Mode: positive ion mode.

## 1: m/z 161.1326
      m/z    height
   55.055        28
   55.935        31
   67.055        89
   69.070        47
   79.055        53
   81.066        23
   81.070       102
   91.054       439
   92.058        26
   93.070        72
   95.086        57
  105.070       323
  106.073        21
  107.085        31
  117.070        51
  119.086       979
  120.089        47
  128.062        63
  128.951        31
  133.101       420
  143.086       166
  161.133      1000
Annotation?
Ion formula C12H17+; adduct and structure open. It comes off at 5.4 min.
Assigned peaks: 161.133 C12H17+ (precursor) | 133.101 C10H13+ loss of C2H4 | 119.086 C9H11+ loss of C3H6 | 117.070 C9H9+ loss of C3H8 | 105.070 C8H9+ loss of C4H8 | 95.086 C7H11+ loss of C5H6 | 93.070 C7H9+ loss of C5H8 | 91.054 C7H7+ loss of C5H10 | 81.070 C6H9+ loss of C6H8 | 79.055 C6H7+ loss of C6H10 | 69.070 C5H9+ loss of C7H8 | 67.055 C5H7+ loss of C7H10

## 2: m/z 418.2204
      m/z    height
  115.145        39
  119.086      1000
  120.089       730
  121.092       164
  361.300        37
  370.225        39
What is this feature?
Unknown. It comes off at 5.6 min.

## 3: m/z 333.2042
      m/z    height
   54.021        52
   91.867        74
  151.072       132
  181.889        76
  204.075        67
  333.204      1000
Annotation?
Unassigned. It comes off at 5.8 min.

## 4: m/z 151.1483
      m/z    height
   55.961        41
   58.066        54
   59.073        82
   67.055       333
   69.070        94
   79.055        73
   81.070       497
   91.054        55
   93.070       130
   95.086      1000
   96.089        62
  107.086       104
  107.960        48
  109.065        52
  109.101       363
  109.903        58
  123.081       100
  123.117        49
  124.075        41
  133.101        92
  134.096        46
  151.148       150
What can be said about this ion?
Ion formula C11H19+; adduct and structure open. It comes off at 5.9 min.
Assigned peaks: 151.148 C11H19+ (precursor) | 123.117 C9H15+ loss of C2H4 | 109.101 C8H13+ loss of C3H6 | 107.086 C8H11+ loss of C3H8 | 95.086 C7H11+ loss of C4H8 | 93.070 C7H9+ loss of C4H10 | 81.070 C6H9+ loss of C5H10 | 79.055 C6H7+ loss of C5H12 | 69.070 C5H9+ loss of C6H10 | 67.055 C5H7+ loss of C6H12

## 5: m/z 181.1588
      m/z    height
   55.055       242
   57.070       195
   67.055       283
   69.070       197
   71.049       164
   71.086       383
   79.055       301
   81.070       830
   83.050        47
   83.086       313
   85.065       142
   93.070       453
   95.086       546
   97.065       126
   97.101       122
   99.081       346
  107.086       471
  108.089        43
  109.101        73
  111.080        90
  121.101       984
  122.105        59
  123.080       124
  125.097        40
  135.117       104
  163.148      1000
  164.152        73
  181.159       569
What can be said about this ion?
Ion formula C12H21O+; adduct and structure open. It comes off at 5.9 min.
Assigned peaks: 181.159 C12H21O+ (precursor) | 163.148 C12H19+ loss of H2O | 135.117 C10H15+ loss of C2H6O | 123.080 C8H11O+ loss of C4H10 | 121.101 C9H13+ loss of C3H8O | 111.080 C7H11O+ loss of C5H10 | 109.101 C8H13+ loss of C4H8O | 107.086 C8H11+ loss of C4H10O | 99.081 C6H11O+ loss of C6H10 | 97.101 C7H13+ loss of C5H8O | 97.065 C6H9O+ loss of C6H12 | 95.086 C7H11+ loss of C5H10O | 93.070 C7H9+ loss of C5H12O | 85.065 C5H9O+ loss of C7H12 | 83.086 C6H11+ loss of C6H10O | 83.050 C5H7O+ loss of C7H14 | 81.070 C6H9+ | 79.055 C6H7+ | 71.086 C5H11+ | 71.049 C4H7O+ | 69.070 C5H9+ | 67.055 C5H7+ | 57.070 C4H9+ | 55.055 C4H7+

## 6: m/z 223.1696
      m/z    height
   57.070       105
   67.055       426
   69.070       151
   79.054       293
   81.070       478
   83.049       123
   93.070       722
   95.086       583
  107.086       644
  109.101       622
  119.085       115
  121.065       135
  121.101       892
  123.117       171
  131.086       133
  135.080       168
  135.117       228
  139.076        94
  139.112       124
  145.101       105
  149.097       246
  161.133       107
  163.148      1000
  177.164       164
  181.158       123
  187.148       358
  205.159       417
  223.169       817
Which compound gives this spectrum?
Ion formula C14H23O2+; adduct and structure open. It comes off at 5.9 min.
Assigned peaks: 223.169 C14H23O2+ (precursor) | 205.159 C14H21O+ loss of H2O | 187.148 C14H19+ loss of 2 H2O | 181.158 C12H21O+ loss of C2H2O | 177.164 C13H21+ loss of CH2O2 | 163.148 C12H19+ loss of C2H4O2 | 161.133 C12H17+ loss of C2H6O2 | 149.097 C10H13O+ loss of C4H10O | 145.101 C11H13+ loss of C3H10O2 | 139.112 C9H15O+ loss of C5H8O | 139.076 C8H11O2+ loss of C6H12 | 135.117 C10H15+ loss of C4H8O2 | 135.080 C9H11O+ loss of C5H12O | 123.117 C9H15+ | 121.101 C9H13+ | 121.065 C8H9O+ | 119.085 C9H11+ | 109.101 C8H13+ | 107.086 C8H11+ | 95.086 C7H11+ | 93.070 C7H9+ | 83.049 C5H7O+ | 81.070 C6H9+ | 79.054 C6H7+ | 69.070 C5H9+ | 67.055 C5H7+ | 57.070 C4H9+

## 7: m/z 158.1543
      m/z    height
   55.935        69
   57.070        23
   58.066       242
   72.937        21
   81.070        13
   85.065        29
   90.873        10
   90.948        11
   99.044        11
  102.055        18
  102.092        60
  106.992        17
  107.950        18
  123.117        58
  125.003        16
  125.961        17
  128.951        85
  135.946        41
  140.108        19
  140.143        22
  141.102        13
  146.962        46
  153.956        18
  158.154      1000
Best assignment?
Ion C9H20NO+, likely [M+H]+ of C9H19NO; structure open. It comes off at 6.2 min.
Possible structures for C9H19NO [M+H]+ (probability): 2,2,6,6-Tetramethyl-4-piperidinol, CC1(C)CC(O)CC(C)(C)N1 (49%) | 6-ethyl-2,2-dimethylpiperidin-4-ol, CCC1CC(O)CC(C)(C)N1 (7%) | 2,2,4,6-tetramethylpiperidin-4-ol, CC1CC(C)(O)CC(C)(C)N1 (4%) | something else (40%)
Assigned peaks: 158.154 C9H20NO+ (precursor) | 140.143 C9H18N+ loss of H2O | 123.117 C9H15+ loss of H2O + NH3 | 102.092 C5H12NO+ loss of C4H8 | 85.065 C5H9O+ loss of C4H11N | 81.070 C6H9+ loss of C3H11NO | 58.066 C3H8N+ | 57.070 C4H9+

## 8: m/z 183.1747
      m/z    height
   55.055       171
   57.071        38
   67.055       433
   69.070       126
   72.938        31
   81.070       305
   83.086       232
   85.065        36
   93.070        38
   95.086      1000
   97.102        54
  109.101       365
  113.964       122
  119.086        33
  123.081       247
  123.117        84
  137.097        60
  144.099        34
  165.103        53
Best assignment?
Ion C12H23O+, likely [M+H]+ of C12H22O; structure open. It comes off at 6.3 min.
Assigned peaks: 123.117 C9H15+ loss of C3H8O | 109.101 C8H13+ loss of C4H10O | 97.102 C7H13+ loss of C5H10O | 95.086 C7H11+ loss of C5H12O | 83.086 C6H11+ | 81.070 C6H9+ | 69.070 C5H9+ | 67.055 C5H7+ | 55.055 C4H7+

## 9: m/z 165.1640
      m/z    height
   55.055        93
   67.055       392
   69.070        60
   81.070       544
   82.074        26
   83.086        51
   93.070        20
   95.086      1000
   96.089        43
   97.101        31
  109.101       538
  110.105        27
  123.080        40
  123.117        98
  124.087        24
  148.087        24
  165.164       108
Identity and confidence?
Ion formula C12H21+; adduct and structure open. It comes off at 6.3 min.
Assigned peaks: 165.164 C12H21+ (precursor) | 123.117 C9H15+ loss of C3H6 | 109.101 C8H13+ loss of C4H8 | 95.086 C7H11+ loss of C5H10 | 83.086 C6H11+ loss of C6H10 | 81.070 C6H9+ loss of C6H12 | 69.070 C5H9+ loss of C7H12 | 67.055 C5H7+ loss of C7H14 | 55.055 C4H7+

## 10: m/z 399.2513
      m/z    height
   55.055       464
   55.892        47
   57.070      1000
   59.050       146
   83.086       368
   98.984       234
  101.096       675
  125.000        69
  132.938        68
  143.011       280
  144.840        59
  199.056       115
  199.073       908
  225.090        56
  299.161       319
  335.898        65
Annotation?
Tri(butoxyethyl)phosphate, CCCCOCCOP(=O)(OCCOCCCC)OCCOCCCC; C18H39O7P, [M+H]+. No standard was run. Likely class: Organic phosphoric acids and derivatives. It comes off at 6.5 min.
Possible structures for C18H39O7P [M+H]+ (probability): Tri(butoxyethyl)phosphate, CCCCOCCOP(=O)(OCCOCCCC)OCCOCCCC (97%) | something else (3%)
Assigned peaks: 299.161 C12H28O6P+ (piece *OP(=O)(OCCOCCCC)OCCOCCCC) | 199.073 C6H16O5P+ | 143.011 C2H8O5P+ | 125.000 C2H6O4P+ | 101.096 C6H13O+ (piece *CCOCCCC) | 98.984 H4O4P+ | 83.086 C6H11+ | 59.050 C3H7O+ | 57.070 C4H9+ (piece *CCCC) | 55.055 C4H7+

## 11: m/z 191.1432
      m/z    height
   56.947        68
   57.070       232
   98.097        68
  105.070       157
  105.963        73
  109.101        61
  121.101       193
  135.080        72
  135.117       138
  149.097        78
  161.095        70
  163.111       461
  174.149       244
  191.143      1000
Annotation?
Ion formula C13H19O+; adduct and structure open. It comes off at 7.4 min.
Assigned peaks: 191.143 C13H19O+ (precursor) | 163.111 C11H15O+ loss of C2H4 | 149.097 C10H13O+ loss of C3H6 | 135.117 C10H15+ loss of C3H4O | 135.080 C9H11O+ loss of C4H8 | 121.101 C9H13+ loss of C4H6O | 109.101 C8H13+ loss of C5H6O | 105.070 C8H9+ loss of C5H10O | 57.070 C4H9+

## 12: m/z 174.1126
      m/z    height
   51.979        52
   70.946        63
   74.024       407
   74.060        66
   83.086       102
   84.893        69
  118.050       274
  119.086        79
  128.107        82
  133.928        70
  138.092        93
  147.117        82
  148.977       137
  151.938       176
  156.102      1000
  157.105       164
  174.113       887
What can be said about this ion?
Ion C8H16NO3+, likely [M+H]+ of C8H15NO3; structure open. It comes off at 7.8 min.
Assigned peaks: 174.113 C8H16NO3+ (precursor) | 156.102 C8H14NO2+ loss of H2O | 138.092 C8H12NO+ loss of 2 H2O | 128.107 C7H14NO+ loss of CH2O2 | 118.050 C4H8NO3+ loss of C4H8 | 83.086 C6H11+ loss of C2H5NO3 | 74.060 C3H8NO+ | 74.024 C2H4NO2+

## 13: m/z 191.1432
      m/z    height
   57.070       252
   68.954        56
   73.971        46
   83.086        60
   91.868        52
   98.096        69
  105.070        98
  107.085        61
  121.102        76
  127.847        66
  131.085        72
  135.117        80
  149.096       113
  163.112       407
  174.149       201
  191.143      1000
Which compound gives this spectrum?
Ion formula C13H19O+; adduct and structure open. It comes off at 7.9 min.
Assigned peaks: 191.143 C13H19O+ (precursor) | 163.112 C11H15O+ loss of C2H4 | 149.096 C10H13O+ loss of C3H6 | 135.117 C10H15+ loss of C3H4O | 131.085 C10H11+ loss of C3H8O | 121.102 C9H13+ loss of C4H6O | 107.085 C8H11+ loss of C5H8O | 105.070 C8H9+ loss of C5H10O | 83.086 C6H11+ | 57.070 C4H9+

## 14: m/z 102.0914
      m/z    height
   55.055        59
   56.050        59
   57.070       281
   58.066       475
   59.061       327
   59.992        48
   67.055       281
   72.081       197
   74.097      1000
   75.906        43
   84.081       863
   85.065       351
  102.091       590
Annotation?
Ion formula C5H12NO+; adduct and structure open. It comes off at 7.9 min.
Assigned peaks: 102.091 C5H12NO+ (precursor) | 85.065 C5H9O+ loss of NH3 | 84.081 C5H10N+ loss of H2O | 74.097 C4H12N+ loss of CO | 72.081 C4H10N+ loss of CH2O | 67.055 C5H7+ loss of H2O + NH3 | 58.066 C3H8N+ loss of C2H4O | 57.070 C4H9+ loss of CH3NO | 56.050 C3H6N+ loss of C2H6O | 55.055 C4H7+ loss of CH5NO

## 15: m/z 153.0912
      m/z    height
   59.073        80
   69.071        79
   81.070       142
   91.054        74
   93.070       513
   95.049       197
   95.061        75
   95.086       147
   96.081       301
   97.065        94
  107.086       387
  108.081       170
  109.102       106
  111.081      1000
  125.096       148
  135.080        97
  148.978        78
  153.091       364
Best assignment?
Ion formula C9H13O2+; adduct and structure open. It comes off at 8.0 min.
Possible structures for C9H12O2 [M+H]+ (probability): 2-Propenyl 2,4-hexadienoate, C=CCOC(=O)C=CC=CC (8%) | [(2Z,4Z)-hepta-2,4,6-trienyl] acetate, C=CC=CC=CCOC(C)=O (3%) | something else (89%)
Assigned peaks: 153.091 C9H13O2+ (precursor) | 135.080 C9H11O+ loss of H2O | 125.096 C8H13O+ loss of CO | 111.081 C7H11O+ loss of C2H2O | 109.102 C8H13+ loss of CO2 | 107.086 C8H11+ loss of CH2O2 | 97.065 C6H9O+ loss of C3H4O | 95.086 C7H11+ loss of C2H2O2 | 95.049 C6H7O+ loss of C3H6O | 93.070 C7H9+ loss of C2H4O2 | 91.054 C7H7+ loss of C2H6O2 | 81.070 C6H9+ loss of C3H4O2 | 69.071 C5H9+ loss of C4H4O2

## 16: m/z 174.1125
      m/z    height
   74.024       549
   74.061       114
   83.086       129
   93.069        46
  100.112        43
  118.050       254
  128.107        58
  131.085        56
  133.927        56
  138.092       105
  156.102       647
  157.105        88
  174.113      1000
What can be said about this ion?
Ion C8H16NO3+, likely [M+H]+ of C8H15NO3; structure open. It comes off at 8.4 min.
Assigned peaks: 174.113 C8H16NO3+ (precursor) | 156.102 C8H14NO2+ loss of H2O | 138.092 C8H12NO+ loss of 2 H2O | 128.107 C7H14NO+ loss of CH2O2 | 118.050 C4H8NO3+ loss of C4H8 | 100.112 C6H14N+ loss of C2H2O3 | 93.069 C7H9+ loss of CH7NO3 | 83.086 C6H11+ loss of C2H5NO3 | 74.061 C3H8NO+ | 74.024 C2H4NO2+

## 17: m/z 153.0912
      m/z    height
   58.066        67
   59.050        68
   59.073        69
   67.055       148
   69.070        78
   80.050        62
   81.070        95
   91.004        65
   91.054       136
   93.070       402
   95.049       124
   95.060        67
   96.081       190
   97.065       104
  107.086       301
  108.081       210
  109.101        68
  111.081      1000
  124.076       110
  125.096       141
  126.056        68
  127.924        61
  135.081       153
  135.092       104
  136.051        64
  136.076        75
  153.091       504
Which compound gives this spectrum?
Ion formula C9H13O2+; adduct and structure open. It comes off at 8.5 min.
Possible structures for C9H12O2 [M+H]+ (probability): 2-Propenyl 2,4-hexadienoate, C=CCOC(=O)C=CC=CC (8%) | [(2Z,4Z)-hepta-2,4,6-trienyl] acetate, C=CC=CC=CCOC(C)=O (3%) | something else (89%)
Assigned peaks: 153.091 C9H13O2+ (precursor) | 135.081 C9H11O+ loss of H2O | 125.096 C8H13O+ loss of CO | 111.081 C7H11O+ loss of C2H2O | 109.101 C8H13+ loss of CO2 | 107.086 C8H11+ loss of CH2O2 | 97.065 C6H9O+ loss of C3H4O | 95.049 C6H7O+ loss of C3H6O | 93.070 C7H9+ loss of C2H4O2 | 91.054 C7H7+ loss of C2H6O2 | 81.070 C6H9+ loss of C3H4O2 | 69.070 C5H9+ loss of C4H4O2 | 67.055 C5H7+ loss of C4H6O2 | 59.050 C3H7O+ loss of C6H6O

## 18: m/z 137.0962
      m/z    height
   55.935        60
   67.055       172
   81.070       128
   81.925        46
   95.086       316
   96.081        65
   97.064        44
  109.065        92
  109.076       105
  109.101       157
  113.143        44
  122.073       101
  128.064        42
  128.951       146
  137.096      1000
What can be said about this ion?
Ion formula C9H13O+; adduct and structure open. It comes off at 9.1 min.
Assigned peaks: 137.096 C9H13O+ (precursor) | 122.073 C8H10O+• | 109.101 C8H13+ loss of CO | 109.065 C7H9O+ loss of C2H4 | 97.064 C6H9O+ loss of C3H4 | 95.086 C7H11+ loss of C2H2O | 81.070 C6H9+ loss of C3H4O | 67.055 C5H7+ loss of C4H6O

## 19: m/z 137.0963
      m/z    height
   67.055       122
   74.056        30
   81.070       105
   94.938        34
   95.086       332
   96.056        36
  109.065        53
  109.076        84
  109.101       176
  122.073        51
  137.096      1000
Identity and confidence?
Ion formula C9H13O+; adduct and structure open. It comes off at 9.6 min.
Assigned peaks: 137.096 C9H13O+ (precursor) | 122.073 C8H10O+• | 109.101 C8H13+ loss of CO | 109.065 C7H9O+ loss of C2H4 | 95.086 C7H11+ loss of C2H2O | 81.070 C6H9+ loss of C3H4O | 67.055 C5H7+ loss of C4H6O

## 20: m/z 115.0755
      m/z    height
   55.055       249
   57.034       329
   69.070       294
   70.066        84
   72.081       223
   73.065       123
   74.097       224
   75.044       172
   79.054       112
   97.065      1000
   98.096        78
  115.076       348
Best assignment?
Ion C6H11O2+, likely [M+H]+ of C6H10O2; structure open. It comes off at 9.7 min.
Possible structures for C6H10O2 [M+H]+ (probability): Hexane-2,5-dione, CC(=O)CCC(C)=O (19%) | 4-hydroxyhex-4-en-2-one, CC=C(O)CC(C)=O (8%) | 1-prop-1-en-2-yloxypropan-2-one, C=C(C)OCC(C)=O (4%) | something else (69%)
Assigned peaks: 115.076 C6H11O2+ (precursor) | 97.065 C6H9O+ loss of H2O | 79.054 C6H7+ loss of 2 H2O | 75.044 C3H7O2+ loss of C3H4 | 73.065 C4H9O+ loss of C2H2O | 69.070 C5H9+ loss of CH2O2 | 57.034 C3H5O+ loss of C3H6O | 55.055 C4H7+ loss of C2H4O2

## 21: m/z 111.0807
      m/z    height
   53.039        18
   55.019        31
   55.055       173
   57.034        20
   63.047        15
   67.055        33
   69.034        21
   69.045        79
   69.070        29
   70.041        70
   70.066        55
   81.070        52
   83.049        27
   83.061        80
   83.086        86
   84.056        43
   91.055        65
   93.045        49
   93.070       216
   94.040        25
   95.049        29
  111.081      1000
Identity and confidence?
Precursor ion composition C7H11O+; no structure assigned. It comes off at 10.0 min.
Assigned peaks: 111.081 C7H11O+ (precursor) | 95.049 C6H7O+ loss of CH4 | 93.070 C7H9+ loss of H2O | 83.086 C6H11+ loss of CO | 83.049 C5H7O+ loss of C2H4 | 81.070 C6H9+ loss of CH2O | 69.070 C5H9+ loss of C2H2O | 69.034 C4H5O+ loss of C3H6 | 67.055 C5H7+ loss of C2H4O | 57.034 C3H5O+ loss of C4H6 | 55.055 C4H7+ loss of C3H4O | 55.019 C3H3O+ loss of C4H8 | 53.039 C4H5+ loss of C3H6O

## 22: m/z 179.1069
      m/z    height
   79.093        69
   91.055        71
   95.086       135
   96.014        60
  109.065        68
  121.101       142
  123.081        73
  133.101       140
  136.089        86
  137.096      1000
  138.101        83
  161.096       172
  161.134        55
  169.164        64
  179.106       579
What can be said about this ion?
Ion formula C11H15O2+; adduct and structure open. Likely class: Organooxygen compounds. It comes off at 10.1 min.
Assigned peaks: 179.106 C11H15O2+ (precursor) | 161.096 C11H13O+ loss of H2O | 137.096 C9H13O+ loss of C2H2O | 133.101 C10H13+ loss of CH2O2 | 123.081 C8H11O+ loss of C3H4O | 121.101 C9H13+ loss of C2H2O2 | 109.065 C7H9O+ loss of C4H6O | 95.086 C7H11+ loss of C4H4O2 | 91.055 C7H7+ loss of C4H8O2

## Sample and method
Organism or sample type: Pseudomonas psychrophila
Acquired on: Q Exactive
Preparation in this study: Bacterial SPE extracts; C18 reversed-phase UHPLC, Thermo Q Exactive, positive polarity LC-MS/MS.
Method: C18 RP, positive, Q Exactive
Treatment: 3 mM iron added
Dose: 3 mM
Project: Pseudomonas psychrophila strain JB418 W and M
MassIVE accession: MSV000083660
